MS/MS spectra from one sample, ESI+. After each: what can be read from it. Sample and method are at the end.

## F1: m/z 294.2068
57.0705: 19 [C4H9+]; 161.0964: 31 [C11H13O+]; 165.0548: 16 [C9H9O3+]; 175.1121: 8 [C12H15O+]; 179.1068: 5 [C11H15O2+]; 203.1069: 40; 221.1176: 100 [C13H17O3+ loss of C4H11N]; 277.1799: 3; 294.2088: 2 [C17H28NO3+ (precursor)]
Annotation: The ion is C17H28NO3+. Likely class: Benzene and substituted derivatives. (p = 1.00). RT = 666 s

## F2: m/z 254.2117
57.0704: 20 [C4H9+]; 65.0604: 5; 71.0858: 10 [C5H11+]; 83.0859: 8 [C6H11+]; 85.1012: 10 [C6H13+]; 95.0856: 13 [C7H11+]; 107.0314: 6; 109.1014: 13 [C8H13+]; 183.1731: 7; 211.7659: 6
254.2121: 100 [C15H28NO2+ (precursor)]
Annotation: The ion is C15H28NO2+. (p = 1.00). RT = 659 s

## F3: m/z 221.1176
57.0704: 11 [C4H9+]; 59.9015: 3; 60.0565: 3; 71.0860: 5 [C5H11+]; 116.9722: 5; 123.8982: 4; 133.9362: 4; 137.0598: 9 [C8H9O2+ loss of C5H8O]; 139.9881: 13; 147.0806: 6 [C10H11O+ loss of C3H6O2]
147.1173: 5 [C11H15+ loss of C2H2O3]; 161.0963: 100 [C11H13O+ loss of C2H4O2]; 165.0552: 56 [C9H9O3+ loss of C4H8]; 165.0916: 6 [C10H13O2+ loss of C3H4O]; 175.1122: 30 [C12H15O+ loss of CH2O2]; 179.1068: 40 [C11H15O2+ loss of C2H2O]; 193.1222: 5 [C12H17O2+ loss of CO]; 203.1071: 22 [C13H15O2+ loss of H2O]; 210.9339: 5; 221.1175: 66 [C13H17O3+ (precursor)]
Annotation: The ion is C13H17O3+. (p = 1.00). RT = 666 s

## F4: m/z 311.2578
60.0451: 22; 67.0548: 11 [C5H7+]; 69.0706: 10 [C5H9+]; 71.0858: 41 [C5H11+]; 81.0704: 14 [C6H9+]; 95.0859: 19 [C7H11+]; 97.1015: 6 [C7H13+]; 99.0806: 23 [C6H11O+]; 107.0860: 8 [C8H11+]; 109.1018: 8 [C8H13+]
113.0968: 6 [C7H13O+]; 121.1021: 7 [C9H13+]; 123.1182: 6; 125.0960: 7 [C8H13O+]; 135.0449: 7; 147.1173: 29 [C11H15+]; 161.0965: 14 [C11H13O+]; 243.2120: 10 [C18H27+ loss of CH8O3]; 261.2230: 11; 270.2830: 6
279.2326: 41 [C18H31O2+ loss of CH4O]; 311.2570: 100 [C19H35O3+ (precursor)]
Annotation: The ion is C19H35O3+. (p = 1.00). RT = 708 s

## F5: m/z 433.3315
57.0705: 58 [C4H9+]; 59.0495: 3; 71.0860: 100 [C5H11+]; 85.1015: 79 [C6H13+]; 149.0237: 68 [C8H5O3+]; 167.0351: 6 [C8H7O4+]; 172.0629: 4; 221.7452: 4; 424.3202: 4
Annotation: The ion is C27H45O4+. Likely class: Benzene and substituted derivatives. (p = 1.00). RT = 745 s

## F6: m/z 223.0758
56.0346: 6; 57.0706: 5; 60.9674: 7; 96.9720: 18; 97.9027: 6; 112.9669: 34; 140.9618: 54; 141.9832: 8; 149.0242: 10; 158.9727: 31
167.0858: 100 [C13H11+ loss of C2O2]; 177.0699: 11 [C14H9+ loss of CH2O2]; 195.0808: 65 [C14H11O+ loss of CO]; 199.9965: 9; 223.0759: 51 [C15H11O2+ (precursor)]
Annotation: The ion is C15H11O2+. (p = 1.00). RT = 661 s

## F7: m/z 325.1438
94.0871: 4; 167.0857: 23 [C13H11+]; 179.0858: 16 [C14H11+]; 195.0805: 31 [C14H11O+]; 223.0760: 76 [C15H11O2+]; 233.0605: 13; 251.0706: 100 [C16H11O3+ loss of C4H10O]; 271.1747: 6; 275.1650: 5; 279.1024: 17 [C18H15O3+ loss of C2H6O]
284.3313: 6; 295.9215: 6; 307.1897: 6; 321.1357: 5
Annotation: The ion is C20H21O4+. (p = 1.00). RT = 661 s

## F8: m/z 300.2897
57.0705: 5 [C4H9+]; 62.0606: 100 [C2H8NO+]; 71.0860: 4 [C5H11+]; 72.0448: 5; 85.1016: 3 [C6H13+]; 95.0857: 3 [C7H11+]; 282.2796: 4 [C18H36NO+ loss of H2O]; 283.2636: 12 [C18H35O2+ loss of NH3]; 300.2904: 21 [C18H38NO2+ (precursor)]
Annotation: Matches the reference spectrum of Palmitoylethanolamide. Formula C18H37NO2, ion [M+H]+, structure CCCCCCCCCCCCCCCC(=O)NCCO. In shorthand, NAE 16:0. Chain, branch and double-bond positions are not determined. Belongs to Organic acids and derivatives > Carboximidic acids and derivatives. RT = 700 s

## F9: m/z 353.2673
67.0545: 8 [C5H7+]; 81.0703: 15 [C6H9+]; 95.0859: 14 [C7H11+]; 107.0856: 7 [C8H11+]; 109.1014: 6 [C8H13+]; 121.1012: 5 [C9H13+]; 123.1173: 7 [C9H15+]; 133.1006: 4 [C10H13+]; 135.1174: 6 [C10H15+]; 152.8176: 4
220.2657: 4; 243.2107: 9 [C18H27+]; 261.2217: 23 [C18H29O+ loss of C3H8O3]; 353.2667: 100 [C21H37O4+ (precursor)]
Annotation: [M+H]+ of C21H36O4. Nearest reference: MG 18:3; the fit is partial. Belongs to monoacylglycerol. RT = 684 s

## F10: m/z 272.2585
57.0705: 7 [C4H9+]; 62.0605: 100 [C2H8NO+]; 71.0859: 6 [C5H11+]; 72.0448: 3; 81.0701: 3; 85.1013: 3; 90.0551: 10 [C3H8NO2+]; 95.0856: 5 [C7H11+]; 109.1013: 3; 254.2480: 5 [C16H32NO+ loss of H2O]
255.2322: 15 [C16H31O2+ loss of NH3]; 272.2588: 22 [C16H34NO2+ (precursor)]
Annotation: Level 3: NAE 14:0 | C16H33NO2 | [M+H]+. RT = 671 s

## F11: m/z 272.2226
57.0703: 6 [C4H9+]; 62.0606: 35; 71.0859: 4 [C5H11+]; 72.0448: 100 [C3H6NO+]; 85.1014: 3 [C6H13+]; 90.0551: 43 [C3H8NO2+]; 95.0856: 6 [C7H11+]; 109.1015: 3 [C8H13+]; 254.2472: 2; 255.2327: 4
Annotation: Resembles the [M+H]+ spectrum of GABA-C12:0 (CCCCCCCCCCCC(=O)NCCCC(=O)O, m/z 286.2377); the precursor differs by -CH2. Likely C15H29NO3, observed as [M+H]+. Probably one CH2 fewer (demethylated form or lower homolog); the site is not known. Treat the relationship as a lead only. RT = 672 s

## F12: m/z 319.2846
57.0705: 36 [C4H9+]; 65.0459: 2; 69.0705: 2; 71.0860: 25 [C5H11+]; 85.1015: 17 [C6H13+]; 89.0599: 100; 97.1010: 3; 99.1173: 3; 107.0704: 5 [C4H11O3+]; 133.0862: 23
151.0967: 37 [C6H15O4+]; 243.0407: 2; 248.9600: 3
Annotation: The ion is C18H39O4+. Likely class: Organooxygen compounds. (p = 1.00). RT = 695 s

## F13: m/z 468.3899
57.0705: 21 [C4H9+]; 69.0704: 2; 71.0859: 20 [C5H11+]; 73.0652: 3; 85.1015: 13 [C6H13+]; 87.0442: 2; 89.0599: 100; 97.1012: 3; 99.1169: 2; 111.1169: 3
117.0911: 3; 133.0862: 51; 177.1124: 13; 180.9898: 3; 257.2481: 6 [C16H33O2+]; 283.1755: 10 [C12H27O7+]; 427.2834: 5; 451.3635: 11 [C24H51O7+ loss of NH3]
Annotation: C24H54NO7+; most likely C24H50O7 as [M+NH4]+. No structure assigned. Likely class: Organooxygen compounds. (p = 0.99). RT = 692 s.
Structure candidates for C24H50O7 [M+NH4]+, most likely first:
- Hexaethylene glycol monododecyl ether, CCCCCCCCCCCCOCCOCCOCCOCCOCCOCCO: 0.54
- none of these: 0.46

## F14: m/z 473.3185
57.0705: 8 [C4H9+]; 249.0678: 27 [C13H14O3P+]; 249.0917: 2; 305.1303: 52 [C17H22O3P+]; 361.1932: 100 [C21H30O3P+]; 417.2557: 40 [C25H38O3P+ loss of C4H8]; 473.3201: 10 [C29H46O3P+ (precursor)]
Annotation: C29H46O3P+; most likely C29H45O3P as [M+H]+. No structure assigned. Likely class: Benzene and substituted derivatives. (p = 0.91). RT = 751 s.
Structure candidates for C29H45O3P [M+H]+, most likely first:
- CC(C)(C)c1ccc(OP(C)(=O)Oc2ccc(C(C)(C)C)cc2C(C)(C)C)c(C(C)(C)C)c1: 0.25
- bis(2,4-ditert-butylphenyl) methyl phosphite, COP(Oc1ccc(C(C)(C)C)cc1C(C)(C)C)Oc1ccc(C(C)(C)C)cc1C(C)(C)C: 0.14
- Cc1cc(C(C)(C)C)c(OP(O)Oc2ccc(C(C)(C)C)cc2C(C)(C)C)c(C(C)(C)C)c1: 0.11
- none of these: 0.50

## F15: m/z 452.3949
57.0705: 20 [C4H9+]; 71.0859: 25 [C5H11+]; 73.0652: 4 [C4H9O+]; 83.0858: 3; 85.1014: 18 [C6H13+]; 89.0599: 100; 97.1012: 3; 117.0909: 3; 133.0861: 43; 151.0968: 3
177.1124: 6; 239.1490: 18 [C10H23O6+]; 285.2809: 3; 435.3683: 21 [C24H51O6+ loss of NH3]
Annotation: C24H54NO6+; most likely C24H50O6 as [M+NH4]+. No structure assigned. Likely class: Organooxygen compounds. (p = 0.98). RT = 718 s.
Structure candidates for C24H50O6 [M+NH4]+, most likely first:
- CCCCCCCCCCCCCCOCCOCCOCCOCCOCCO: 0.50
- none of these: 0.50

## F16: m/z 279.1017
81.0702: 3; 95.0857: 3; 109.1013: 2; 145.0285: 3; 165.0700: 2; 167.0857: 49 [C13H11+]; 177.0700: 5 [C14H9+]; 178.0778: 5; 179.0857: 8 [C14H11+]; 195.0806: 44 [C14H11O+ loss of C4H4O2]
205.0625: 4; 223.0756: 100 [C15H11O2+ loss of C3H4O]; 233.0600: 20 [C16H9O2+ loss of C2H6O]; 251.0706: 70 [C16H11O3+ loss of C2H4]; 279.1016: 3 [C18H15O3+ (precursor)]
Annotation: The ion is C18H15O3+. (p = 1.00). RT = 660 s

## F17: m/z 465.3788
57.0706: 3; 71.0857: 3; 85.1013: 2; 89.0599: 100; 133.0862: 54; 177.1122: 12; 195.1227: 4 [C8H19O5+]; 283.1753: 24 [C12H27O7+]
Annotation: C25H53O7+; most likely C25H52O7 as [M+H]+. No structure assigned. Likely class: Organooxygen compounds. (p = 0.99). RT = 699 s.
Structure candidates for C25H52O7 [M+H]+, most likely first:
- CCCCCCCCCCCCCOCCOCCOCCOCCOCCOCCO: 0.18
- CCCCCCCCCCCC(C)OCCOCCOCCOCCOCCOCCO (in silico): 0.09
- none of these: 0.73

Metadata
Mass spectrometer: Q Exactive
Material: Fries
Extract: methanol-water 1:1
Method: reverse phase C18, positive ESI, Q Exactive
Title: Burger ingredients common human diet
